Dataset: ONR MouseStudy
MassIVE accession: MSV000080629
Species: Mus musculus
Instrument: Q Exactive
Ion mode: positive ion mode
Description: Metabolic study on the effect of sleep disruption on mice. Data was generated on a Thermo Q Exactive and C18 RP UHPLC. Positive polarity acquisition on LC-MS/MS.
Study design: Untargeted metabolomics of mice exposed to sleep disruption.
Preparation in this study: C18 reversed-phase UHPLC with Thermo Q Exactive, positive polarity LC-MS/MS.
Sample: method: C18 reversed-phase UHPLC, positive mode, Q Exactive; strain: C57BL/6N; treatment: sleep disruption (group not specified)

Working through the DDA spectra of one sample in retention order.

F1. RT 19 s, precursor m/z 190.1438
strong (>30%): 190.1436 [C9H20NO3+ precursor]
medium (5-30%): 60.0812 [C3H10N+] 72.0810 [C4H10N+] 84.0809 [C5H10N+] 85.0649 [C5H9O+] 87.0441 [C4H7O2+] 101.0597 [C5H9O2+ (C4H11NO lost)] 114.0912 [C6H12NO+ (C3H8O2 lost)] 126.0913 [C7H12NO+ (C2H8O2 lost)] 128.0705 [C6H10NO2+ (C3H10O lost)] 129.1021 130.0862 [C6H12NO2+ (C3H8O lost)] 144.1019 [C7H14NO2+ (C2H6O lost)] 144.1382 [C8H18NO+ (CH2O2 lost)] 184.0124
weak (<5%): 55.0547 [C4H7+] 70.0654 [C4H8N+] 74.0603 [C3H8NO+] 82.0653 [C5H8N+] 84.0445 [C4H6NO+] 86.0601 [C4H8NO+] 90.0549 [C3H8NO2+] 98.0964 [C6H12N+ (C3H8O3 lost)] 100.0756 [C5H10NO+ (C4H10O2 lost)] 112.0756 [C6H10NO+ (C3H10O2 lost)] 114.0661 127.0947 130.0499 131.0450 144.0656 154.0862 166.0018 172.0966 173.0909 185.0135 186.0094
Which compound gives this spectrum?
Ion formula C9H20NO3+; adduct and structure open. Estimated probability 0.99.

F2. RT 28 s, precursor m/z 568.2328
strong (>30%): 70.0654 [C4H8N+] 126.0549 [C6H8NO2+] 138.0549 [C7H8NO2+] 168.0655 [C8H10NO3+] 204.0865 [C8H14NO5+]
medium (5-30%): 72.0811 [C4H10N+] 84.0444 [C4H6NO+] 84.0810 [C5H10N+] 110.0714 [C5H8N3+] 116.0706 [C5H10NO2+] 128.0707 [C6H10NO2+] 139.0579 144.0656 [C6H10NO3+] 162.0760 [C6H12NO4+] 186.0758 [C8H12NO4+] 189.0879 [C7H13N2O4+] 283.1018 [C10H19O9+] 286.1383 [C12H20N3O5+]
weak (<5%): 81.0336 [C5H5O+] 86.0964 [C5H12N+] 87.0442 [C4H7O2+] 96.0448 98.0600 127.0388 [C6H7O3+] 127.0868 [C6H11N2O+] 130.0862 136.0616 136.0760 147.0435 155.0815 [C7H11N2O2+] 173.1284 210.0771 213.1238 226.0827 [C9H12N3O4+] 343.1617 347.1431 [C14H23N2O8+]
Which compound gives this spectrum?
C22H38N3O14+; most likely C22H37N3O14 as [M+H]+. No structure assigned. Likely class: Organooxygen compounds. Estimated probability 0.97.

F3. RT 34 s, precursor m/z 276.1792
strong (>30%): 84.0809 [C5H10N+] 85.0285 [C4H5O2+] 115.0754 [C6H11O2+] 126.0913 [C7H12NO+] 130.0862 [C6H12NO2+] 148.1120 [C10H14N+] 276.1794 [C13H26NO5+ precursor]
medium (5-30%): 56.0501 [C3H6N+] 60.0813 [C3H10N+] 69.0702 [C5H9+] 70.0655 [C4H8N+] 71.0495 [C4H7O+] 72.0527 72.0810 [C4H10N+] 84.0446 [C4H6NO+] 86.0965 [C5H12N+] 97.0648 [C6H9O+] 114.0661 116.0704 [C5H10NO2+] 118.0861 [C5H12NO2+] 120.0809 [C8H10N+] 126.0551 [C6H8NO2+] 127.0951 128.0703 [C6H10NO2+] 136.0757 [C8H10NO+] 138.0548 [C7H8NO2+] 152.0701 158.1177 [C8H16NO2+] 189.1234 213.1230 218.0689 229.1546 231.1341 232.1692 258.0643 259.1076
What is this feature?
Fragments are those of a acylcarnitine. Mass fits CAR 6:0;O, C13H25NO5, as [M+H]+.

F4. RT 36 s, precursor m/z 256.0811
strong (>30%): 70.0654 [C4H8N+] 84.0809 [C5H10N+] 127.0390 [C6H7O3+] 192.0647 [C10H10NO3+ (CH2O2 + H2O lost)] 221.1284 239.1392 240.0497 [C10H10NO6+ (CH4 lost)]
medium (5-30%): 72.0812 [C4H10N+] 84.0445 [C4H6NO+] 86.0966 87.0553 110.0600 [C6H8NO+] 110.0712 114.0661 115.0500 116.0705 [C5H10NO2+] 126.0549 [C6H8NO2+] 130.0498 [C5H8NO3+] 130.0865 134.0598 [C8H8NO+] 137.0598 [C8H9O2+] 146.0603 [C9H8NO+] 164.0701 [C9H10NO2+ (C2H4O4 lost)] 175.0410 175.1229 178.0496 [C9H8NO3+ (C2H6O3 lost)] 180.0286 [C8H6NO4+ (C3H8O2 lost)] 193.0504 [C10H9O4+ (CH5NO2 lost)] 206.0448 [C10H8NO4+ (CH6O2 lost)] 210.1131 211.0603 [C10H11O5+ (CH3NO lost)] 222.0412 [C10H8NO5+ (CH6O lost)] 228.0868 [C10H14NO5+ (CO lost)] 237.1236 238.0715 [C11H12NO5+ (H2O lost)] 256.0818 [C11H14NO6+ precursor]
Which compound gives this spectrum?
C11H14NO6+; most likely C11H13NO6 as [M+H]+. No structure assigned. Estimated probability 0.78.

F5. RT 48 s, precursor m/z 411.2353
strong (>30%): 70.0655 [C4H8N+] 157.0971 [C7H13N2O2+] 199.1189 [C8H15N4O2+] 213.1233 [C10H17N2O3+] 411.2337 [C18H31N6O5+ precursor]
medium (5-30%): 72.0812 [C4H10N+] 84.0808 [C5H10N+] 86.0967 [C5H12N+] 112.0869 [C5H10N3+] 114.1025 [C5H12N3+] 115.0867 [C5H11N2O+] 116.0702 [C5H10NO2+] 130.0972 [C5H12N3O+] 139.0864 [C7H11N2O+] 140.0685 [C5H8N4O+•] 200.1214 278.0884 [C13H14N2O5+•] 295.0597
weak (<5%): 74.0600 81.0334 97.0762 110.0714 114.0549 130.0865 136.0759 147.1132 166.0719 167.0758 187.0381 187.1726 214.1260 260.0774 279.0913 314.1816 [C13H24N5O4+ (C5H7NO lost)] 315.1869 371.3292
Identity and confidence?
C18H31N6O5+; most likely C18H30N6O5 as [M+H]+. No structure assigned. Likely class: Polypeptides. Estimated probability 0.97.
Candidates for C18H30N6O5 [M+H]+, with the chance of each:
CC(=O)NC(CCCNC(=N)N)C(=O)N1CCCC1C(=O)N1CCCC1C(=O)O (in silico): 0.16
something else: 0.84
